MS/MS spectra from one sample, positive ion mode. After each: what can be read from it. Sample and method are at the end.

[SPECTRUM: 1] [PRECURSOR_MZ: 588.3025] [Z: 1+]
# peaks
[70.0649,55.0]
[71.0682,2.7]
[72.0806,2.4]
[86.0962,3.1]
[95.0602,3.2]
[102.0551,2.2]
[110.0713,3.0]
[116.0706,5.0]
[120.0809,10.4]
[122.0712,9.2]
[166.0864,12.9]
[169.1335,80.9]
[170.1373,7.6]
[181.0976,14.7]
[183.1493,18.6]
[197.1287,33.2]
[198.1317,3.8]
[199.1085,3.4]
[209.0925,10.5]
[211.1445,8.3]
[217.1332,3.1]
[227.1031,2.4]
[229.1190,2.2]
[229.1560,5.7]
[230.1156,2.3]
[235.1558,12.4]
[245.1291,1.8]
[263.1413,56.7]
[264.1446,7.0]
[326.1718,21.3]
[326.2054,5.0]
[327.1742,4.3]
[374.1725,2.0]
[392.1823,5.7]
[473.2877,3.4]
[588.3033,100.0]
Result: C29H42N5O8+; most likely C29H41N5O8 as [M+H]+. No structure assigned. tR 3.9 min.
Peak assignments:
  70.0649 = C4H8N+
  116.0706 = C5H10NO2+
  122.0712 = C6H8N3+
  166.0864 = C9H12NO2+
  169.1335 = C9H17N2O+
  181.0976 = C9H13N2O2+
  197.1287 = C10H17N2O2+
  199.1085 = C9H15N2O3+
  209.0925 = C10H13N2O3+
  211.1445 = C11H19N2O2+
  235.1558 = C12H19N4O+
  263.1413 = C17H17N3+•
  326.1718 = C15H24N3O5+
  392.1823 = C19H26N3O6+
  588.3033 = C29H42N5O8+ precursor
Candidates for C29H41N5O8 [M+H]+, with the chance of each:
  CC(C)C(NC(=O)C1CCCN1)C(=O)NC(CCC(=O)O)C(=O)N1CCCC1C(=O)NC(Cc1ccccc1)C(=O)O 0.50
  none of these 0.50

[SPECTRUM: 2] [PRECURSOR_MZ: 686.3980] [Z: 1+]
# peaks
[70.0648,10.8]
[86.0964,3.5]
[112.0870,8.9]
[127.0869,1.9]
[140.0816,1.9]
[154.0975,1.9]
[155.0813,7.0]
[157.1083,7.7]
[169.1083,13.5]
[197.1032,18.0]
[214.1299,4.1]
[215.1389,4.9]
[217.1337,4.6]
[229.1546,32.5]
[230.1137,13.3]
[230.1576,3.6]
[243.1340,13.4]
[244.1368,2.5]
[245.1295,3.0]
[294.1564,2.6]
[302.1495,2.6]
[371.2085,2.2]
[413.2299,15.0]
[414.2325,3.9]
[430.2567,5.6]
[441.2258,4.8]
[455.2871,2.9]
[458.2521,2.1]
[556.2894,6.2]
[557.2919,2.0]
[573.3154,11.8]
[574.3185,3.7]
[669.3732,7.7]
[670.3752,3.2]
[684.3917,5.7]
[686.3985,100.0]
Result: C33H52N9O7+; most likely C33H51N9O7 as [M+H]+. No structure assigned. Class: Polypeptides. tR 4.1 min.
Peak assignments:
  70.0648 = C4H8N+
  86.0964 = C5H12N+
  112.0870 = C5H10N3+
  127.0869 = C6H11N2O+
  140.0816 = C6H10N3O+
  154.0975 = C7H12N3O+
  155.0813 = C7H11N2O2+
  157.1083 = C6H13N4O+
  169.1083 = C7H13N4O+
  197.1032 = C8H13N4O2+
  214.1299 = C8H16N5O2+
  215.1389 = C10H19N2O3+
  217.1337 = C13H17N2O+
  245.1295 = C14H17N2O2+
  302.1495 = C16H20N3O3+
  669.3732 = C33H49N8O7+ (NH3 lost)
Candidates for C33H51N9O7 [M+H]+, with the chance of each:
  CCC(C)C(NC(=O)C1CCCN1C(=O)C(Cc1ccccc1)NC(=O)C1CCCN1C(=O)CNC(=O)C(N)CCCNC(=N)N)C(=O)O 0.52
  CC(C)CC(NC(=O)C1CCCN1C(=O)C(Cc1ccccc1)NC(=O)C1CCCN1C(=O)CNC(=O)C(N)CCCNC(=N)N)C(=O)O (in silico) 0.03
  none of these 0.45

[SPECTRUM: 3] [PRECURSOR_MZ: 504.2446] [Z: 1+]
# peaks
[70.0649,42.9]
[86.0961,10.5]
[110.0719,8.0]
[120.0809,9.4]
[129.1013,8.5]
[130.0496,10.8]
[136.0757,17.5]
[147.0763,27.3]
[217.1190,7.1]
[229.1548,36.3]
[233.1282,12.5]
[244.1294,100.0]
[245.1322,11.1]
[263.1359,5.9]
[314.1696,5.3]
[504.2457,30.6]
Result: C24H34N5O7+; most likely C24H33N5O7 as [M+H]+. No structure assigned. tR 3.0 min.
Peak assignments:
  70.0649 = C4H8N+
  86.0961 = C5H12N+
  110.0719 = C5H8N3+
  130.0496 = C5H8NO3+
  136.0757 = C8H10NO+
  147.0763 = C5H11N2O3+
  217.1190 = C9H17N2O4+
  233.1282 = C13H17N2O2+
  244.1294 = C10H18N3O4+
  263.1359 = C9H19N4O5+
  314.1696 = C14H24N3O5+
  504.2457 = C24H34N5O7+ precursor
Candidates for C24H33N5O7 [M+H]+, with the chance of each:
  NC(=O)CCC(NC(=O)C1CCCN1C(=O)C(Cc1ccc(O)cc1)NC(=O)C1CCCN1)C(=O)O (in silico) 0.16
  NC(=O)CCC(NC(=O)C1CCCN1C(=O)C1CCCN1C(=O)C(N)Cc1ccc(O)cc1)C(=O)O (in silico) 0.04
  none of these 0.80

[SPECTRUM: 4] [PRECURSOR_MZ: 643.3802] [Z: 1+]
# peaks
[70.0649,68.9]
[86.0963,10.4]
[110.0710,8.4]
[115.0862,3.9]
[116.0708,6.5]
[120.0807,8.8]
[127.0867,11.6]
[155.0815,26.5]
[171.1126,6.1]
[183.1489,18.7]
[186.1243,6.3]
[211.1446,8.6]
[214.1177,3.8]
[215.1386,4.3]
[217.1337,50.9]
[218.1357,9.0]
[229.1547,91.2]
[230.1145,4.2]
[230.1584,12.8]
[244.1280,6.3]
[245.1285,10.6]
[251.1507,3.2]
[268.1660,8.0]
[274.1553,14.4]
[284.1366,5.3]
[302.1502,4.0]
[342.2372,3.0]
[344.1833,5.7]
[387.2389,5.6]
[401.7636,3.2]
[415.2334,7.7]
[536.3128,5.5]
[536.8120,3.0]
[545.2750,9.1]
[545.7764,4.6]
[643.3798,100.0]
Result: C33H51N6O7+; most likely C33H50N6O7 as [M+H]+. No structure assigned. Class: Polypeptides. tR 5.8 min.
Peak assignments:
  70.0649 = C4H8N+
  86.0963 = C5H12N+
  110.0710 = C5H8N3+
  115.0862 = C5H11N2O+
  116.0708 = C5H10NO2+
  127.0867 = C6H11N2O+
  155.0815 = C7H11N2O2+
  171.1126 = C8H15N2O2+
  186.1243 = C8H16N3O2+
  211.1446 = C11H19N2O2+
  214.1177 = C9H16N3O3+
  215.1386 = C10H19N2O3+
  217.1337 = C13H17N2O+
  245.1285 = C14H17N2O2+
  268.1660 = C13H22N3O3+
  274.1553 = C15H20N3O2+
  302.1502 = C16H20N3O3+
  415.2334 = C22H31N4O4+
  536.3128 = C31H42N3O5+
  545.2750 = C26H37N6O7+ (C7H14 lost)
  643.3798 = C33H51N6O7+ precursor

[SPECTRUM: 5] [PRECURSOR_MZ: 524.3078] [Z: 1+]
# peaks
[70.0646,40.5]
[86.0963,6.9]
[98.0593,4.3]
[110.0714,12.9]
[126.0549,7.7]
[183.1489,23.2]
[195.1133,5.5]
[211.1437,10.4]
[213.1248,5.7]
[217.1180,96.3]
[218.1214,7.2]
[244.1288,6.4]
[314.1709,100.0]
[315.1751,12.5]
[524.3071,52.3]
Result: C25H42N5O7+; most likely C25H41N5O7 as [M+H]+. No structure assigned. Class: Polypeptides. tR 2.3 min.
Peak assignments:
  70.0646 = C4H8N+
  86.0963 = C5H12N+
  98.0593 = C5H8NO+
  110.0714 = C5H8N3+
  126.0549 = C6H8NO2+
  195.1133 = C10H15N2O2+
  211.1437 = C11H19N2O2+
  217.1180 = C9H17N2O4+
  244.1288 = C10H18N3O4+
  314.1709 = C14H24N3O5+
  524.3071 = C25H42N5O7+ precursor
Candidates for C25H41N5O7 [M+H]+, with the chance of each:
  CCC(C)C(NC(=O)C1CCCN1)C(=O)N1CCCC1C(=O)N1CCCC1C(=O)NC(C(=O)O)C(C)O (in silico) 0.13
  none of these 0.87

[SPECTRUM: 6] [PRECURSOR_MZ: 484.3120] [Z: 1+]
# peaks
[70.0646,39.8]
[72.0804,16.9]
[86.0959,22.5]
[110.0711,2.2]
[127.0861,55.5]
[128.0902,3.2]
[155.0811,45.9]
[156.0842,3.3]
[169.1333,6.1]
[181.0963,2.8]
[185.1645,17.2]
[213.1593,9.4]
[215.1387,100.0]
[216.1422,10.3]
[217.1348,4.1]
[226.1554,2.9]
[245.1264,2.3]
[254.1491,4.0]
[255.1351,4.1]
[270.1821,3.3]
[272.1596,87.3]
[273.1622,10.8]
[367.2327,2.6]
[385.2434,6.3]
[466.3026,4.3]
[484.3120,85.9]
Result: C23H42N5O6+; most likely C23H41N5O6 as [M+H]+. No structure assigned. Class: Polypeptides. tR 3.4 min.
Peak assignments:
  70.0646 = C4H8N+
  72.0804 = C4H10N+
  86.0959 = C5H12N+
  127.0861 = C6H11N2O+
  155.0811 = C7H11N2O2+
  169.1333 = C9H17N2O+
  185.1645 = C10H21N2O+
  213.1593 = C11H21N2O2+
  215.1387 = C10H19N2O3+
  217.1348 = C13H17N2O+
  255.1351 = C12H19N2O4+
  272.1596 = C12H22N3O4+
  385.2434 = C18H33N4O5+ (C5H9NO lost)
  466.3026 = C23H40N5O5+ (H2O lost)
  484.3120 = C23H42N5O6+ precursor
Candidates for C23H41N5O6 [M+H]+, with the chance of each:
  CC(C)CC(NC(=O)C(N)C(C)C)C(=O)NCC(=O)N1CCCC1C(=O)NC(C(=O)O)C(C)C 0.47
  CCC(C)C(NC(=O)C(N)C(C)C)C(=O)NCC(=O)N1CCCC1C(=O)NC(C(=O)O)C(C)C (in silico) 0.04
  CCC(C)C(N)C(=O)NC(C(=O)NCC(=O)N1CCCC1C(=O)NC(C(=O)O)C(C)C)C(C)C (in silico) 0.04
  none of these 0.45

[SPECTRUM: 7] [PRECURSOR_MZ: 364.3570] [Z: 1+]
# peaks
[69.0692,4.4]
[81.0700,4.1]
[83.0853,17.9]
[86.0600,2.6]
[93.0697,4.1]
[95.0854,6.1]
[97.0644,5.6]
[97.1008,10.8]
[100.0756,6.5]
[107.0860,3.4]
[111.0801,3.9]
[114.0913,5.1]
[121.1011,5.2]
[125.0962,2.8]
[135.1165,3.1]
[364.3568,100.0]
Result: C24H46NO+; most likely C24H45NO as [M+H]+. No structure assigned. tR 17.4 min.
Peak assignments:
  69.0692 = C5H9+
  81.0700 = C6H9+
  83.0853 = C6H11+
  86.0600 = C4H8NO+
  93.0697 = C7H9+
  95.0854 = C7H11+
  97.0644 = C6H9O+
  97.1008 = C7H13+
  100.0756 = C5H10NO+
  107.0860 = C8H11+
  111.0801 = C7H11O+
  114.0913 = C6H12NO+
  121.1011 = C9H13+
  125.0962 = C8H13O+
  135.1165 = C10H15+
  364.3568 = C24H46NO+ precursor

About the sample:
Organism or sample type: Burkholderia
MS platform: impact
Extract: solid-phase extraction
Strain: Burkholderia cenocepacia K56-2
Medium: LB
Time: 24 h
Project: Burkholderia trimethoprim LB
